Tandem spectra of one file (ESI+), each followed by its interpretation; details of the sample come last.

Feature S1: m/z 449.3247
85.065   12.4 "C5H9O+"
95.085   4.4 "C7H11+"
109.101   8.2 "C8H13+"
113.059   10.9 "C6H9O2+"
143.106   5.6 "C8H15O2+"
145.101   4.6 "C11H13+"
147.116   4.8 "C11H15+"
159.116   6.1 "C12H15+"
253.194   71.1
254.198   8.9
271.205   47.0 "C19H27O+"
272.208   5.4
289.215   100.0 "C19H29O2+"
290.219   11.1
373.272   4.6 "C24H37O3+"
431.314   22.0 "C27H43O4+"
432.318   4.4
449.325   26.2 "precursor"
Annotation?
The ion is C27H45O5+. Likely class: Steroids and steroid derivatives. Estimated probability 1.00. Eluted at 325 s.

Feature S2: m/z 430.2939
161.132   12.9 "C12H17+"
163.148   7.4 "C12H19+"
170.117   26.8 "C9H16NO2+"
182.117   23.3 "C10H16NO2+"
196.096   6.7 "C10H14NO3+"
196.133   6.7 "C11H18NO2+"
214.107   100.0 "C10H16NO4+"
225.163   6.6 "C17H21+"
269.189   10.6
316.226   6.8 "C20H30NO2+"
339.989   8.8
340.226   9.9 "C22H30NO2+"
358.236   9.7 "C22H32NO3+"
394.273   14.6 "C26H36NO2+"
411.288   16.1
412.284   71.7 "C26H38NO3+"
413.289   13.2
430.296   13.7 "precursor"
Annotation?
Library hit: CCC(C)c1c(O)c(C(=O)C2C3C(C)CC(C)CC3C=CC2C2(C)OC2C)c(O)n1C; C26H39NO4; [M+H]+. Eluted at 326 s.

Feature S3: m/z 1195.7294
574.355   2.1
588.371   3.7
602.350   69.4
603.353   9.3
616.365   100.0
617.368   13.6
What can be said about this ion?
Not annotated. Eluted at 328 s.

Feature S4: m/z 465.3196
85.065   13.2 "C5H9O+"
113.059   11.4 "C6H9O2+"
121.101   8.8
145.101   13.1 "C11H13+"
147.116   12.2 "C11H15+"
159.116   8.4 "C12H15+"
161.132   8.4 "C12H17+"
173.132   16.4 "C13H17+"
227.179   8.6 "C17H23+"
251.179   15.7 "C19H23+"
269.189   23.7
275.199   9.3 "C18H27O2+"
287.200   100.0 "C19H27O2+"
288.203   8.9
305.210   85.7 "C19H29O3+"
389.267   10.3 "C24H37O4+"
447.309   35.1 "C27H43O5+"
465.318   14.7 "precursor"
Best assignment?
The ion is C27H45O6+. Likely class: Steroids and steroid derivatives. Estimated probability 1.00. Eluted at 329 s.

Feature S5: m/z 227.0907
69.070   3.0
81.070   3.5
93.070   3.1
95.085   5.8 "C7H11+"
123.044   10.4 "C7H7O2+"
137.060   4.6 "C8H9O2+"
141.054   8.8 "C7H9O3+"
151.075   16.7 "C9H11O2+"
163.111   3.8
165.054   12.0 "C9H9O3+"
167.033   5.8 "C8H7O4+"
167.070   17.0 "C9H11O3+"
183.065   100.0 "C9H11O4+"
184.068   4.6
184.092   5.0
209.080   12.2 "C11H13O4+"
209.115   4.8
227.091   78.4 "precursor"
Which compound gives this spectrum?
Likely formula C11H14O5 ([M+H]+, ion C11H15O5+). Estimated probability 0.94. Eluted at 330 s.
Possible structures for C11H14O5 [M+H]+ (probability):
  0.26 pyrenocine B, COc1cc(=O)oc(C)c1C(=O)CC(C)O
  0.04 Cc1c(O)c2c(oc1=O)C(C)(O)C(C)OC2
  0.70 not listed

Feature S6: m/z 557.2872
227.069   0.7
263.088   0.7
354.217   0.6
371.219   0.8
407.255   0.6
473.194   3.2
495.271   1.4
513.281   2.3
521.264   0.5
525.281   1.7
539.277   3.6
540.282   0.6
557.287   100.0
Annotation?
Unknown. Eluted at 333 s.

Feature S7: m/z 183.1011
55.054   3.0 "C4H7+"
67.054   3.2 "C5H7+"
93.070   2.7 "C7H9+"
95.049   4.2 "C6H7O+"
95.085   3.3 "C7H11+"
105.033   5.4 "C7H5O+"
109.101   2.2 "C8H13+"
111.044   8.4 "C6H7O2+"
113.963   2.5
119.085   2.3 "C9H11+"
123.044   12.8 "C7H7O2+"
123.080   2.9 "C8H11O+"
125.059   5.6 "C7H9O2+"
139.075   6.3 "C8H11O2+"
151.075   5.5 "C9H11O2+"
165.091   8.1 "C10H13O2+"
167.070   3.8 "C9H11O3+"
183.101   100.0 "precursor"
Identity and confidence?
The ion is C10H15O3+. Estimated probability 1.00. Eluted at 334 s.

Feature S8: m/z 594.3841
58.065   17.6 "C3H8N+"
100.112   34.8 "C6H14N+"
114.055   49.9 "C5H8NO2+"
157.097   30.1 "C7H13N2O2+"
175.107   9.9 "C7H15N2O3+"
194.117   100.0 "C11H16NO2+"
199.144   13.2 "C10H19N2O2+"
212.128   21.9 "C11H18NO3+"
255.170   9.8 "C13H23N2O3+"
271.164   10.5 "C13H23N2O4+"
283.164   10.0 "C14H23N2O4+"
368.254   20.2 "C19H34N3O4+"
439.290   28.5 "C22H39N4O5+"
453.306   39.7 "C23H41N4O5+"
467.284   19.0 "C23H39N4O6+"
481.300   42.1 "C24H41N4O6+"
566.389   19.0 "C29H52N5O6+"
594.384   53.6 "precursor"
Annotation?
The ion is C30H52N5O7+. Likely class: Peptidomimetics. Estimated probability 1.00. Eluted at 335 s.

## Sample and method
Sample origin: Alternaria
MS platform: Q Exactive
Method: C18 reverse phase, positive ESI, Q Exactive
Material: fungal culture extract
Time: 3 weeks
Extract: ethyl acetate
Title: Chemical and Genetic Fungal Diversity
MassIVE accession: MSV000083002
